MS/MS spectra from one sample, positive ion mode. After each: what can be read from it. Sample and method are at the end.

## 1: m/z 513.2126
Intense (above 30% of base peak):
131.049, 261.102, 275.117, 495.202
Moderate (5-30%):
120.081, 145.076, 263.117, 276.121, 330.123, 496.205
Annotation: Ion C29H29N4O5+, likely [M+H]+ of C29H28N4O5; structure open. Likely class: Carboxylic acids and derivatives. Observed at 322 s.
Assigned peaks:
m/z 495.202 C29H27N4O4+ (H2O lost)
m/z 330.123 C20H16N3O2+
m/z 275.117 C18H15N2O+
m/z 263.117 C17H15N2O+
m/z 261.102 C17H13N2O+
m/z 145.076 C9H9N2+
m/z 131.049 C9H7O+
m/z 120.081 C8H10N+

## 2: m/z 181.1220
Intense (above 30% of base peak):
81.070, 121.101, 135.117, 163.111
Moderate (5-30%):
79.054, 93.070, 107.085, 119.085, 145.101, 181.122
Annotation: Ion C11H17O2+, likely [M+H]+ of C11H16O2; structure open. Observed at 323 s.
Assigned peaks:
m/z 181.122 C11H17O2+ precursor
m/z 163.111 C11H15O+ (H2O lost)
m/z 145.101 C11H13+ (2 H2O lost)
m/z 135.117 C10H15+ (CH2O2 lost)
m/z 119.085 C9H11+ (C2H6O2 lost)
m/z 107.085 C8H11+ (C3H6O2 lost)
m/z 93.070 C7H9+ (C4H8O2 lost)
m/z 81.070 C6H9+
m/z 79.054 C6H7+

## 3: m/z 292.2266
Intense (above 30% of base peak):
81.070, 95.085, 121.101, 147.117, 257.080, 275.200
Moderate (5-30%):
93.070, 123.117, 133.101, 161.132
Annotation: The ion is C18H30NO2+. Observed at 306 s.
Assigned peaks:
m/z 275.200 C18H27O2+ (NH3 lost)
m/z 161.132 C12H17+
m/z 147.117 C11H15+
m/z 133.101 C10H13+
m/z 123.117 C9H15+
m/z 95.085 C7H11+
m/z 93.070 C7H9+
m/z 81.070 C6H9+

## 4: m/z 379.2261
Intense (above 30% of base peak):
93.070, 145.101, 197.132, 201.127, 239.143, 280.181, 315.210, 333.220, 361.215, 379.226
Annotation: Best ion formula, uncertain: C25H31O3+. Observed at 300 s.
Assigned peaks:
m/z 379.226 C25H31O3+ precursor
m/z 361.215 C25H29O2+ (H2O lost)
m/z 333.220 C24H29O+ (CH2O2 lost)
m/z 315.210 C24H27+ (CH2O2 + H2O lost)
m/z 280.181 C20H24O+•
m/z 239.143 C17H19O+
m/z 201.127 C14H17O+
m/z 197.132 C15H17+
m/z 145.101 C11H13+
m/z 93.070 C7H9+

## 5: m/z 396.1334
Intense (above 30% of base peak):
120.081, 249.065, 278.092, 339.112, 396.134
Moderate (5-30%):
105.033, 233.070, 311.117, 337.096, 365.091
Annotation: C24H17N3O3, [M+H]+: 6'-methyl-3-phenylspiro[oxirane-2,7'-quinazolino[3,2-a][1,4]benzodiazepine]-5',13'-dione or an isomer (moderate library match). c1ccc2c(=O)n3c(nc2c1)C1(OC1c1ccccc1)N(C)C(=O)c1ccccc1-3. Compound class: Pyrimidodiazepines. Observed at 316 s.
Assigned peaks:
m/z 396.134 C24H18N3O3+ precursor
m/z 365.091 C23H13N2O3+ (CH5N lost)
m/z 339.112 C22H15N2O2+ (C2H3NO lost)
m/z 337.096 C22H13N2O2+ (C2H5NO lost)
m/z 311.117 C21H15N2O+ (C3H3NO2 lost)
m/z 278.092 C16H12N3O2+
m/z 249.065 C15H9N2O2+
m/z 233.070 C15H9N2O+
m/z 120.081 C8H10N+
m/z 105.033 C7H5O+

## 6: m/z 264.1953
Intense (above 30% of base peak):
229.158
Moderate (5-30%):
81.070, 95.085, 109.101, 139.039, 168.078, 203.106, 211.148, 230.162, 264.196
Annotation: Ion C16H26NO2+, likely [M+NH4]+ of C16H22O2; structure open. Observed at 302 s.
Assigned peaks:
m/z 264.196 C16H26NO2+ precursor
m/z 229.158 C16H21O+ (H2O + NH3 lost)
m/z 211.148 C16H19+ (2 H2O + NH3 lost)
m/z 109.101 C8H13+
m/z 95.085 C7H11+
m/z 81.070 C6H9+

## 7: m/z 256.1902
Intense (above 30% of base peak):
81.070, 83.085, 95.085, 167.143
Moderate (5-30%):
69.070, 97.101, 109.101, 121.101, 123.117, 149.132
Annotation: The ion is C14H26NO3+. Observed at 316 s.
Assigned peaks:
m/z 167.143 C11H19O+ (C3H7NO2 lost)
m/z 149.132 C11H17+
m/z 123.117 C9H15+
m/z 109.101 C8H13+
m/z 97.101 C7H13+
m/z 95.085 C7H11+
m/z 83.085 C6H11+
m/z 81.070 C6H9+
m/z 69.070 C5H9+

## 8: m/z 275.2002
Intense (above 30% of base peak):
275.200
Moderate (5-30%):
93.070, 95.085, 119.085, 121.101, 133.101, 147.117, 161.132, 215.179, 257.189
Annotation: The ion is C18H27O2+. Likely class: Fatty Acyls. Possibly an in-source product of scan 3. Observed at 302 s.
Assigned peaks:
m/z 275.200 C18H27O2+ precursor
m/z 257.189 C18H25O+ (H2O lost)
m/z 215.179 C16H23+ (C2H4O2 lost)
m/z 161.132 C12H17+
m/z 147.117 C11H15+
m/z 133.101 C10H13+
m/z 119.085 C9H11+
m/z 95.085 C7H11+
m/z 93.070 C7H9+

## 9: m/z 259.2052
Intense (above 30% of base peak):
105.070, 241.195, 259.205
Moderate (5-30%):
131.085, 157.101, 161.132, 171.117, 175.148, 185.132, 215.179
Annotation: The ion is C18H27O+. Likely class: Fatty Acyls. Observed at 325 s.
Assigned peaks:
m/z 259.205 C18H27O+ precursor
m/z 241.195 C18H25+ (H2O lost)
m/z 215.179 C16H23+ (C2H4O lost)
m/z 185.132 C14H17+ (C4H10O lost)
m/z 175.148 C13H19+ (C5H8O lost)
m/z 171.117 C13H15+ (C5H12O lost)
m/z 161.132 C12H17+ (C6H10O lost)
m/z 157.101 C12H13+
m/z 131.085 C10H11+
m/z 105.070 C8H9+

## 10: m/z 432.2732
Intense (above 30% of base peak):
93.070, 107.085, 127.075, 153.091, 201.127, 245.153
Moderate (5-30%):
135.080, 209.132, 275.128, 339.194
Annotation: Ion C25H38NO5+, likely [M+NH4]+ of C25H34O5; structure open. Observed at 320 s.
Assigned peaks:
m/z 339.194 C22H27O3+ (C3H11NO2 lost)
m/z 245.153 C16H21O2+
m/z 209.132 C16H17+
m/z 201.127 C14H17O+
m/z 153.091 C9H13O2+
m/z 135.080 C9H11O+
m/z 127.075 C7H11O2+
m/z 107.085 C8H11+
m/z 93.070 C7H9+

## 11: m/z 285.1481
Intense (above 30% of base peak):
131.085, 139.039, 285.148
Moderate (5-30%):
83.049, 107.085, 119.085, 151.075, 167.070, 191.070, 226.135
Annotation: The ion is C18H21O3+. Observed at 312 s.
Assigned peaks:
m/z 285.148 C18H21O3+ precursor
m/z 226.135 C16H18O+•
m/z 191.070 C11H11O3+ (C7H10 lost)
m/z 167.070 C9H11O3+
m/z 151.075 C9H11O2+
m/z 139.039 C7H7O3+
m/z 131.085 C10H11+
m/z 119.085 C9H11+
m/z 107.085 C8H11+
m/z 83.049 C5H7O+

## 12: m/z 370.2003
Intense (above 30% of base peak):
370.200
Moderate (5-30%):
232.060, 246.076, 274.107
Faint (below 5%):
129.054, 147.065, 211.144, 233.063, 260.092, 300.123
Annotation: The ion is C22H28NO4+. Observed at 301 s.
Assigned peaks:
m/z 370.200 C22H28NO4+ precursor
m/z 300.123 C17H18NO4+ (C5H10 lost)
m/z 274.107 C15H16NO4+ (C7H12 lost)
m/z 260.092 C14H14NO4+
m/z 246.076 C13H12NO4+
m/z 232.060 C12H10NO4+
m/z 147.065 C6H11O4+
m/z 129.054 C6H9O3+

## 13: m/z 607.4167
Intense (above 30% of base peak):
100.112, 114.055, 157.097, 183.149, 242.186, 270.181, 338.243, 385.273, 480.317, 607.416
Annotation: Ion C31H55N6O6+, likely [M+H]+ of C31H54N6O6; structure open. Observed at 316 s.
Assigned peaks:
m/z 607.416 C31H55N6O6+ precursor
m/z 480.317 C24H42N5O5+
m/z 385.273 C25H37O3+
m/z 338.243 C18H32N3O3+
m/z 270.181 C13H24N3O3+
m/z 242.186 C12H24N3O2+
m/z 183.149 C10H19N2O+
m/z 157.097 C7H13N2O2+
m/z 114.055 C5H8NO2+
m/z 100.112 C6H14N+

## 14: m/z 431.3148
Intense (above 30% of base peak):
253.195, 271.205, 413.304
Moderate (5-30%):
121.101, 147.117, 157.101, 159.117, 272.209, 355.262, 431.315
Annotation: The ion is C27H43O4+. Observed at 303 s.
Assigned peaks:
m/z 431.315 C27H43O4+ precursor
m/z 413.304 C27H41O3+ (H2O lost)
m/z 355.262 C24H35O2+ (C3H8O2 lost)
m/z 271.205 C19H27O+
m/z 253.195 C19H25+
m/z 159.117 C12H15+
m/z 157.101 C12H13+
m/z 147.117 C11H15+

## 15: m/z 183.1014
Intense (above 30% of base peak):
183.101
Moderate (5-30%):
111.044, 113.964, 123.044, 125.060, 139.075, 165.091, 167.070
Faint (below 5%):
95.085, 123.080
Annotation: The ion is C10H15O3+. Observed at 313 s.
Assigned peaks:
m/z 183.101 C10H15O3+ precursor
m/z 167.070 C9H11O3+ (CH4 lost)
m/z 165.091 C10H13O2+ (H2O lost)
m/z 139.075 C8H11O2+ (C2H4O lost)
m/z 125.060 C7H9O2+ (C3H6O lost)
m/z 123.080 C8H11O+ (C2H4O2 lost)
m/z 123.044 C7H7O2+ (C3H8O lost)
m/z 111.044 C6H7O2+ (C4H8O lost)
m/z 95.085 C7H11+ (C3H4O3 lost)

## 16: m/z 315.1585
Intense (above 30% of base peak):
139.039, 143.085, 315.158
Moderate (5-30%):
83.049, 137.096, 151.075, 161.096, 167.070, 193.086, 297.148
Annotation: The ion is C19H23O4+. Observed at 317 s.
Assigned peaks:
m/z 315.158 C19H23O4+ precursor
m/z 297.148 C19H21O3+ (H2O lost)
m/z 193.086 C11H13O3+
m/z 167.070 C9H11O3+
m/z 161.096 C11H13O+
m/z 151.075 C9H11O2+
m/z 143.085 C11H11+
m/z 139.039 C7H7O3+
m/z 137.096 C9H13O+
m/z 83.049 C5H7O+

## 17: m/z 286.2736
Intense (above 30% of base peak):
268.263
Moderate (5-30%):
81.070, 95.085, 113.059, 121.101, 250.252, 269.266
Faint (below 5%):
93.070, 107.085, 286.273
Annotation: Ion C17H36NO2+, likely [M+H]+ of C17H35NO2; structure open. Likely class: Organooxygen compounds. Observed at 306 s.
Assigned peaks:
m/z 286.273 C17H36NO2+ precursor
m/z 268.263 C17H34NO+ (H2O lost)
m/z 250.252 C17H32N+ (2 H2O lost)
m/z 113.059 C6H9O2+
m/z 107.085 C8H11+
m/z 95.085 C7H11+
m/z 93.070 C7H9+
m/z 81.070 C6H9+

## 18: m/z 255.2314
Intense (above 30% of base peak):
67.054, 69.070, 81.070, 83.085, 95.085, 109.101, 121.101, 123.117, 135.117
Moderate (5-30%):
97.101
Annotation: The ion is C16H31O2+. Observed at 308 s.
Assigned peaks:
m/z 135.117 C10H15+
m/z 123.117 C9H15+
m/z 109.101 C8H13+
m/z 97.101 C7H13+
m/z 95.085 C7H11+
m/z 83.085 C6H11+
m/z 81.070 C6H9+
m/z 69.070 C5H9+
m/z 67.054 C5H7+

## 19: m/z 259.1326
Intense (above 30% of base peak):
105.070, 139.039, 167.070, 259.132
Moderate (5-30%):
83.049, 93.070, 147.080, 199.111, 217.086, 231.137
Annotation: The ion is C16H19O3+. Observed at 309 s.
Assigned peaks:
m/z 259.132 C16H19O3+ precursor
m/z 231.137 C15H19O2+ (CO lost)
m/z 217.086 C13H13O3+ (C3H6 lost)
m/z 199.111 C14H15O+ (C2H4O2 lost)
m/z 167.070 C9H11O3+ (C7H8 lost)
m/z 147.080 C10H11O+
m/z 139.039 C7H7O3+
m/z 105.070 C8H9+
m/z 93.070 C7H9+
m/z 83.049 C5H7O+

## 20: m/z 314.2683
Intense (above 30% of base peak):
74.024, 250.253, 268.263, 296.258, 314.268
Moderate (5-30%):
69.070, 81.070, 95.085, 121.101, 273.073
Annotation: Ion C18H36NO3+, likely [M+H]+ of C18H35NO3; structure open. Observed at 301 s.
Chance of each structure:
0.13 CCCCCCC=CCCCCCCCC(O)C(N)C(=O)O as [M+H]+ (in silico)
0.05 Simplifungin, CCCCCCC(O)CCCCCCCCC(O)C(N)C(=O)O as [M+H-H2O]+
0.82 not listed
Assigned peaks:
m/z 314.268 C18H36NO3+ precursor
m/z 296.258 C18H34NO2+ (H2O lost)
m/z 268.263 C17H34NO+ (CH2O2 lost)
m/z 250.253 C17H32N+ (CH2O2 + H2O lost)
m/z 95.085 C7H11+
m/z 81.070 C6H9+
m/z 74.024 C2H4NO2+
m/z 69.070 C5H9+

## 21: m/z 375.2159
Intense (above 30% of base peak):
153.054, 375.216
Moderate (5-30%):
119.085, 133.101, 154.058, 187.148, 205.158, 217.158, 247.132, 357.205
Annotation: The ion is C22H31O5+. Observed at 303 s.
Assigned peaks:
m/z 375.216 C22H31O5+ precursor
m/z 357.205 C22H29O4+ (H2O lost)
m/z 247.132 C15H19O3+
m/z 217.158 C15H21O+
m/z 205.158 C14H21O+
m/z 187.148 C14H19+
m/z 153.054 C8H9O3+
m/z 133.101 C10H13+
m/z 119.085 C9H11+

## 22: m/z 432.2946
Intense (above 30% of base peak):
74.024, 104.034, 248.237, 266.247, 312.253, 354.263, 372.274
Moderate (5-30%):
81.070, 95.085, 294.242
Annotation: Ion C22H42NO7+, likely [M+H]+ of C22H41NO7; structure open. Observed at 300 s.
Assigned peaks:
m/z 372.274 C20H38NO5+ (C2H4O2 lost)
m/z 354.263 C20H36NO4+ (C2H6O3 lost)
m/z 312.253 C18H34NO3+
m/z 294.242 C18H32NO2+
m/z 266.247 C17H32NO+
m/z 248.237 C17H30N+
m/z 104.034 C3H6NO3+
m/z 95.085 C7H11+
m/z 81.070 C6H9+
m/z 74.024 C2H4NO2+

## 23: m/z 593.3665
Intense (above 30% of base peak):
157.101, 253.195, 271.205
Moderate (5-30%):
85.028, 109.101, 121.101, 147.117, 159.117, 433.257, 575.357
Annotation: The ion is C33H53O9+. Likely class: Steroids and steroid derivatives. Observed at 305 s.
Assigned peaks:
m/z 575.357 C33H51O8+ (H2O lost)
m/z 433.257 C25H37O6+
m/z 271.205 C19H27O+
m/z 253.195 C19H25+
m/z 159.117 C12H15+
m/z 157.101 C12H13+
m/z 147.117 C11H15+
m/z 109.101 C8H13+
m/z 85.028 C4H5O2+

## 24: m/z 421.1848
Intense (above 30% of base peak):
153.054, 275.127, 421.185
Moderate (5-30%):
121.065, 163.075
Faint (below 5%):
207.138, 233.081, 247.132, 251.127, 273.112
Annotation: Ion C22H29O8+, likely [M+H]+ of C22H28O8; structure open. Observed at 306 s.
Chance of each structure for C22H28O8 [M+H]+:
0.14 Emerone A, Cc1oc(=O)c2c(c1C)OC1(C)C(O)C(=O)C3(O)C(C)(C)C(=O)CC3(O)C(C)C1C2
0.09 Aspertetranone C, Cc1oc(=O)c2c(c1C)OC1(C)C(C2)C(C)C2(O)CC(=O)C(C)(C)C(=O)C2(O)C1O
0.77 not listed
Assigned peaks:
m/z 421.185 C22H29O8+ precursor
m/z 275.127 C16H19O4+
m/z 273.112 C16H17O4+
m/z 251.127 C14H19O4+
m/z 247.132 C15H19O3+
m/z 233.081 C13H13O4+
m/z 207.138 C13H19O2+
m/z 163.075 C10H11O2+
m/z 153.054 C8H9O3+
m/z 121.065 C8H9O+

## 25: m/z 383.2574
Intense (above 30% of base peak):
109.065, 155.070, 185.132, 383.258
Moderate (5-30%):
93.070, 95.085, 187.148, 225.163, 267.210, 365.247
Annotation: The ion is C25H35O3+. Observed at 306 s.
Assigned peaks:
m/z 383.258 C25H35O3+ precursor
m/z 365.247 C25H33O2+ (H2O lost)
m/z 267.210 C20H27+
m/z 225.163 C17H21+
m/z 187.148 C14H19+
m/z 185.132 C14H17+
m/z 155.070 C8H11O3+
m/z 109.065 C7H9O+
m/z 95.085 C7H11+
m/z 93.070 C7H9+

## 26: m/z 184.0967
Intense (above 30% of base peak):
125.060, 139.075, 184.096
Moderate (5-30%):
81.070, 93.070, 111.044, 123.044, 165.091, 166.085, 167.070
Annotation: The ion is C9H14NO3+. Observed at 323 s.
Assigned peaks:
m/z 184.096 C9H14NO3+ precursor
m/z 167.070 C9H11O3+ (NH3 lost)
m/z 166.085 C9H12NO2+ (H2O lost)
m/z 139.075 C8H11O2+ (CH3NO lost)
m/z 125.060 C7H9O2+ (C2H5NO lost)
m/z 123.044 C7H7O2+ (C2H7NO lost)
m/z 111.044 C6H7O2+ (C3H7NO lost)
m/z 93.070 C7H9+ (C2H5NO3 lost)
m/z 81.070 C6H9+

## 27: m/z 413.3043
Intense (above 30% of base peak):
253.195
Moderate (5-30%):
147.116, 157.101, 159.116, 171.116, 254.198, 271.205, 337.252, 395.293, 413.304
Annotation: Level 3: related to the [M+H-H2O]+ ion of diosgenin, CC1CCC2(OC1)OC1CC3C4CC=C5CC(O)CCC5(C)C4CCC3(C)C1C2C, with +O (+15.9949 Da). (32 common, 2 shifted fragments) That gives C27H41O3+. The link is tentative. Observed at 304 s.
Assigned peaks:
m/z 413.304 C27H41O3+ precursor
m/z 395.293 C27H39O2+ (H2O lost)
m/z 271.205 C19H27O+
m/z 253.195 C19H25+
m/z 171.116 C13H15+
m/z 159.116 C12H15+
m/z 157.101 C12H13+
m/z 147.116 C11H15+

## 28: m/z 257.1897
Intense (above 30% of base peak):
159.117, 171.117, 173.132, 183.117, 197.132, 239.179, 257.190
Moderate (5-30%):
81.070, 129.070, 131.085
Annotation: The ion is C18H25O+. Observed at 303 s.
Assigned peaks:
m/z 257.190 C18H25O+ precursor
m/z 239.179 C18H23+ (H2O lost)
m/z 197.132 C15H17+ (C3H8O lost)
m/z 183.117 C14H15+ (C4H10O lost)
m/z 173.132 C13H17+ (C5H8O lost)
m/z 171.117 C13H15+ (C5H10O lost)
m/z 159.117 C12H15+ (C6H10O lost)
m/z 131.085 C10H11+
m/z 129.070 C10H9+
m/z 81.070 C6H9+

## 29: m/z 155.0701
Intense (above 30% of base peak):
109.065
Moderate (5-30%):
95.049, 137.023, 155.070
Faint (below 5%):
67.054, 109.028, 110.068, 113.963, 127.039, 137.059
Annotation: The ion is C8H11O3+. Co-elutes with scan 25, which gives this ion as a fragment: possibly formed in the source. Observed at 307 s.
Assigned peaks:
m/z 155.070 C8H11O3+ precursor
m/z 137.059 C8H9O2+ (H2O lost)
m/z 127.039 C6H7O3+ (C2H4 lost)
m/z 109.065 C7H9O+ (CH2O2 lost)
m/z 95.049 C6H7O+ (C2H4O2 lost)

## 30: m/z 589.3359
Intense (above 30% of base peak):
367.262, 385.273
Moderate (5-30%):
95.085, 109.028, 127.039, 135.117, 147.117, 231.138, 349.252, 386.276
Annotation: Ion C33H49O9+, likely [M+H]+ of C33H48O9; structure open. Observed at 317 s.
Assigned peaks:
m/z 385.273 C25H37O3+
m/z 367.262 C25H35O2+
m/z 349.252 C25H33O+
m/z 231.138 C15H19O2+
m/z 147.117 C11H15+
m/z 135.117 C10H15+
m/z 127.039 C6H7O3+
m/z 109.028 C6H5O2+
m/z 95.085 C7H11+

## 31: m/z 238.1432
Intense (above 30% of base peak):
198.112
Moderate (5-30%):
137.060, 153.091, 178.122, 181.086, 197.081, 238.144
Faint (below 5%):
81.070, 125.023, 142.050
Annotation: The ion is C13H20NO3+. Observed at 302 s.
Assigned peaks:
m/z 238.144 C13H20NO3+ precursor
m/z 198.112 C10H16NO3+ (C3H4 lost)
m/z 181.086 C10H13O3+ (C3H7N lost)
m/z 178.122 C11H16NO+ (C2H4O2 lost)
m/z 153.091 C9H13O2+ (C4H7NO lost)
m/z 137.060 C8H9O2+

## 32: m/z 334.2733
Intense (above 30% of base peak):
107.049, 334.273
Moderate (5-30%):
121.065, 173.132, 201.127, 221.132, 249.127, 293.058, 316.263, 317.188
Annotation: Formula C21H35NO2, ion [M+H]+. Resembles 4-[(E)-3-Hydroxy-8,10-dimethyl-2-(methylamino)dodec-6-enyl]phenol (CCC(C)CC(C)C=CCCC(O)C(Cc1ccc(O)cc1)NC) but not peak for peak; possibly an isomer. The spectrum does not place double bonds or branches. Class: Benzenoids > Benzene and substituted derivatives. Observed at 315 s.
Assigned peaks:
m/z 334.273 C21H36NO2+ precursor
m/z 316.263 C21H34NO+ (H2O lost)
m/z 121.065 C8H9O+
m/z 107.049 C7H7O+

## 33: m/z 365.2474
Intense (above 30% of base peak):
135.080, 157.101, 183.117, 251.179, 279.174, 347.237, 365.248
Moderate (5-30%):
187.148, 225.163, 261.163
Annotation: Best ion formula, uncertain: C25H33O2+. This ion alone may not settle the call. Observed at 326 s.
Assigned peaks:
m/z 365.248 C25H33O2+ precursor
m/z 347.237 C25H31O+ (H2O lost)
m/z 279.174 C20H23O+ (C5H10O lost)
m/z 261.163 C20H21+
m/z 251.179 C19H23+
m/z 225.163 C17H21+
m/z 187.148 C14H19+
m/z 183.117 C14H15+
m/z 157.101 C12H13+
m/z 135.080 C9H11O+

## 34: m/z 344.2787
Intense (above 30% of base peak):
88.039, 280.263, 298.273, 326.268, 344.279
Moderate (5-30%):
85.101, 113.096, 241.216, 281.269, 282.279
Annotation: The ion is C19H38NO4+. Observed at 303 s.
Assigned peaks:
m/z 344.279 C19H38NO4+ precursor
m/z 326.268 C19H36NO3+ (H2O lost)
m/z 298.273 C18H36NO2+ (CH2O2 lost)
m/z 282.279 C18H36NO+ (CH2O3 lost)
m/z 280.263 C18H34NO+ (CH2O2 + H2O lost)
m/z 241.216 C15H29O2+
m/z 113.096 C7H13O+
m/z 88.039 C3H6NO2+
m/z 85.101 C6H13+

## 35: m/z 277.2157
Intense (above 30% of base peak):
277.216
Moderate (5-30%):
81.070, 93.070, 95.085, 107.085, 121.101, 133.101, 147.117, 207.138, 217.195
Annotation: The ion is C18H29O2+. Likely class: Fatty Acyls. Observed at 322 s.
Assigned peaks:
m/z 277.216 C18H29O2+ precursor
m/z 217.195 C16H25+ (C2H4O2 lost)
m/z 207.138 C13H19O2+ (C5H10 lost)
m/z 147.117 C11H15+
m/z 133.101 C10H13+
m/z 107.085 C8H11+
m/z 95.085 C7H11+
m/z 93.070 C7H9+
m/z 81.070 C6H9+

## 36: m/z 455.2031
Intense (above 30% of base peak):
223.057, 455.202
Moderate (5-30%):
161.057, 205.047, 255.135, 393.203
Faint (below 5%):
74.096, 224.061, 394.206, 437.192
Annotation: Ion C24H32NaO7+, likely [M+Na]+ of C24H32O7; structure open. Observed at 322 s.
Assigned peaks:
m/z 455.202 C24H32NaO7+ precursor
m/z 437.192 C24H30NaO6+ (H2O lost)
m/z 393.203 C23H30NaO4+ (CH2O3 lost)
m/z 255.135 C15H20NaO2+
m/z 223.057 C9H12NaO5+
m/z 205.047 C9H10NaO4+
m/z 161.057 C8H10NaO2+

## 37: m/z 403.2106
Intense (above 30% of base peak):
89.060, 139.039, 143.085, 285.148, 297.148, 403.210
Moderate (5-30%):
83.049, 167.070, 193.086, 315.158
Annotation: Putatively Citreoviridin (C23H30O6, [M+H]+): COc1cc(=O)oc(C=CC=CC=CC(C)=CC2(C)OC(C)C(C)(O)C2O)c1C Ambiguous: Citreoviridin 1b (COc1cc(C=CC=CC=CC(C)=CC2(C)OC(C)C(C)(O)C2O)oc(=O)c1C) fits too. Observed at 317 s.
Assigned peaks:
m/z 403.210 C23H31O6+ precursor
m/z 315.158 C19H23O4+ (C4H8O2 lost)
m/z 297.148 C19H21O3+
m/z 285.148 C18H21O3+
m/z 193.086 C11H13O3+
m/z 167.070 C9H11O3+
m/z 143.085 C11H11+
m/z 139.039 C7H7O3+
m/z 83.049 C5H7O+

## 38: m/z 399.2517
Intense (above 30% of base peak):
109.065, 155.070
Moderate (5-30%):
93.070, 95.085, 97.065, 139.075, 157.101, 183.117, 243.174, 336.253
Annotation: The ion is C25H35O4+. Observed at 316 s.
Assigned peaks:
m/z 243.174 C17H23O+
m/z 183.117 C14H15+
m/z 157.101 C12H13+
m/z 155.070 C8H11O3+
m/z 139.075 C8H11O2+
m/z 109.065 C7H9O+
m/z 97.065 C6H9O+
m/z 95.085 C7H11+
m/z 93.070 C7H9+

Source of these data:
Sample origin: Alternaria
Instrument: Q Exactive
Preparation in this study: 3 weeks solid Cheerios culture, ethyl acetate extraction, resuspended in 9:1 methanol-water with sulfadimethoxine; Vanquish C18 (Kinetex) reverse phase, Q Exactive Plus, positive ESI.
Material: fungal culture extract
Method: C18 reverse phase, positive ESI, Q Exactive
Extract: ethyl acetate
Time: 3 weeks
Project: Chemical and Genetic Fungal Diversity
